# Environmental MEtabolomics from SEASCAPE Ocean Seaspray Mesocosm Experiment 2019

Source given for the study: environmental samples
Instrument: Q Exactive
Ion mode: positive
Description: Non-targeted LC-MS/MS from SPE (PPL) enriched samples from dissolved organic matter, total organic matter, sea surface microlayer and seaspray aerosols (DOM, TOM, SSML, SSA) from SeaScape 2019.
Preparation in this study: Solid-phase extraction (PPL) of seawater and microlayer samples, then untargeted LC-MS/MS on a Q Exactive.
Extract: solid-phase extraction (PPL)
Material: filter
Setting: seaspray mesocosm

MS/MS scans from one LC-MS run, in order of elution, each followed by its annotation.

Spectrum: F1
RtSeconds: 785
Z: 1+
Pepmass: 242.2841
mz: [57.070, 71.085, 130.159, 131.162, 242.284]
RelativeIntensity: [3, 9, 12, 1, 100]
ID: Ion formula C16H36N+; adduct and structure open. Likely class: Organonitrogen compounds.
Assigned peaks: 242.284 = C16H36N+ (precursor) | 130.159 = C8H20N+ loss of C8H16 | 71.085 = C5H11+ loss of C11H25N | 57.070 = C4H9+ loss of C12H27N

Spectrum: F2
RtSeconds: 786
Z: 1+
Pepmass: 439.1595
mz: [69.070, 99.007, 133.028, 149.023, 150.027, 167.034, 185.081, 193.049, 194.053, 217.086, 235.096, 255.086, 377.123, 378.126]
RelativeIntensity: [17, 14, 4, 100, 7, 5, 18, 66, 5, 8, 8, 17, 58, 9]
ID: Likely formula C21H26O10 ([M+H]+, ion C21H27O10+).
Assigned peaks: 377.123 = C19H21O8+ loss of C2H6O2 | 255.086 = C12H15O6+ loss of C9H12O4 | 235.096 = C13H15O4+ | 217.086 = C13H13O3+ | 193.049 = C10H9O4+ | 185.081 = C9H13O4+ | 167.034 = C8H7O4+ | 149.023 = C8H5O3+ | 133.028 = C8H5O2+ | 99.007 = C4H3O3+ | 69.070 = C5H9+

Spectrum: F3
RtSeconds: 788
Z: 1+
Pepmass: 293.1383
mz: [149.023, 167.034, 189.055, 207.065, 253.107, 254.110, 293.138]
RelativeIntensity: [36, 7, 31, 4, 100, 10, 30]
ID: Ion formula probably C16H21O5+.
Assigned peaks: 293.138 = C16H21O5+ (precursor) | 253.107 = C13H17O5+ loss of C3H4 | 189.055 = C11H9O3+ loss of C5H12O2 | 167.034 = C8H7O4+ loss of C8H14O | 149.023 = C8H5O3+ loss of C8H16O2

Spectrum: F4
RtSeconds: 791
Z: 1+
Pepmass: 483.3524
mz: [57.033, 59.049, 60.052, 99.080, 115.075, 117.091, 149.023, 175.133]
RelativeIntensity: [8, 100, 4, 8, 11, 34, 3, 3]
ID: Neutral formula C24H50O9 ([M+H]+); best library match PPG (8), SMILES CC(O)COC(C)COC(C)COC(C)COC(C)COC(C)COC(C)COC(C)CO.
Assigned peaks: 175.133 = C9H19O3+ | 117.091 = C6H13O2+ | 115.075 = C6H11O2+ | 99.080 = C6H11O+ | 59.049 = C3H7O+ | 57.033 = C3H5O+

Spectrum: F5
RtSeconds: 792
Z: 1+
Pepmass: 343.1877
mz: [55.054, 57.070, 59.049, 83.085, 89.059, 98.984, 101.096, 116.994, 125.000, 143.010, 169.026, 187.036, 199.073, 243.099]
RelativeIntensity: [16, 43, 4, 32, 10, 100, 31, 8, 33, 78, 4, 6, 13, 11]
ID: Likely formula C14H31O7P ([M+H]+, ion C14H32O7P+).
Assigned peaks: 243.099 = C8H20O6P+ loss of C6H12O | 199.073 = C6H16O5P+ loss of C8H16O2 | 187.036 = C4H12O6P+ loss of C10H20O | 169.026 = C4H10O5P+ loss of C10H22O2 | 143.010 = C2H8O5P+ | 125.000 = C2H6O4P+ | 101.096 = C6H13O+ | 98.984 = H4O4P+ | 89.059 = C4H9O2+ | 83.085 = C6H11+ | 57.070 = C4H9+ | 55.054 = C4H7+
Possible structures for C14H31O7P [M+H]+ (probability): 0.30 bis(2-butoxyethyl) 2-hydroxyethyl phosphate, CCCCOCCOP(=O)(OCCO)OCCOCCCC | 0.11 CCCCOCCOCCOP(=O)(O)OCCOCCCC (in silico) | 0.59 other

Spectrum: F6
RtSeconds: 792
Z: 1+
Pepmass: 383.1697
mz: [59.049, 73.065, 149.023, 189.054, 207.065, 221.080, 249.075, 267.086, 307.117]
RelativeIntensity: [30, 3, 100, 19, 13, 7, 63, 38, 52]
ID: Likely formula C19H26O8 ([M+H]+, ion C19H27O8+).
Assigned peaks: 307.117 = C16H19O6+ loss of C3H8O2 | 267.086 = C13H15O6+ loss of C6H12O2 | 249.075 = C13H13O5+ loss of C6H14O3 | 221.080 = C12H13O4+ loss of C7H14O4 | 207.065 = C11H11O4+ loss of C8H16O4 | 189.054 = C11H9O3+ loss of C8H18O5 | 149.023 = C8H5O3+ | 59.049 = C3H7O+

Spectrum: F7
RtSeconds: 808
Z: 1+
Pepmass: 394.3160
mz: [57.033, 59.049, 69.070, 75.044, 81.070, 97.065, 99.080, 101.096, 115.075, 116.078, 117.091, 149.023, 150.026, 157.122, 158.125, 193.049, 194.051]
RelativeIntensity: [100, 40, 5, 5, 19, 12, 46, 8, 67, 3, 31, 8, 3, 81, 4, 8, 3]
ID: Likely formula C20H40O6 ([M+NH4]+, ion C20H44NO6+).
Assigned peaks: 157.122 = C9H17O2+ | 117.091 = C6H13O2+ | 115.075 = C6H11O2+ | 101.096 = C6H13O+ | 99.080 = C6H11O+ | 97.065 = C6H9O+ | 81.070 = C6H9+ | 75.044 = C3H7O2+ | 69.070 = C5H9+ | 59.049 = C3H7O+ | 57.033 = C3H5O+
Possible structures for C20H40O6 [M+NH4]+ (probability): 0.08 C=CCOCC(C)OCC(C)OCC(C)OCC(C)OCC(C)OCC (in silico) | 0.04 C=CCOC(C)COC(C)COC(C)COC(C)COC(C)COCC (in silico) | 0.88 other

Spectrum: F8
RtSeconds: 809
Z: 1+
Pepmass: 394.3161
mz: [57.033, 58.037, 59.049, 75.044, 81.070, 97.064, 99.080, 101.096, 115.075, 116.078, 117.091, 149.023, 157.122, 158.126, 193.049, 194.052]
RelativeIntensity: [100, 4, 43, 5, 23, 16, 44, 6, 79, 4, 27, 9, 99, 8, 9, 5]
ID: Likely formula C20H40O6 ([M+NH4]+, ion C20H44NO6+).
Assigned peaks: 157.122 = C9H17O2+ | 117.091 = C6H13O2+ | 115.075 = C6H11O2+ | 101.096 = C6H13O+ | 99.080 = C6H11O+ | 97.064 = C6H9O+ | 81.070 = C6H9+ | 75.044 = C3H7O2+ | 59.049 = C3H7O+ | 57.033 = C3H5O+
Possible structures for C20H40O6 [M+NH4]+ (probability): 0.08 C=CCOCC(C)OCC(C)OCC(C)OCC(C)OCC(C)OCC (in silico) | 0.04 C=CCOC(C)COC(C)COC(C)COC(C)COC(C)COCC (in silico) | 0.88 other
